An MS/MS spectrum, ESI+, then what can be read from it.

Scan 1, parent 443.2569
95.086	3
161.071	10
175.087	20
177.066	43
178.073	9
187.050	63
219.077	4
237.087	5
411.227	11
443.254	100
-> Unknown. RT 2842 s.

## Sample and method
Source: Streptomyces coelicolor
Instrument: Diones UltiMate 3000
Preparation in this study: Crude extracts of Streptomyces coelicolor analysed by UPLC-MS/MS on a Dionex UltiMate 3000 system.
Project: Streptomyces data August 2019
Keywords: Streptomyces
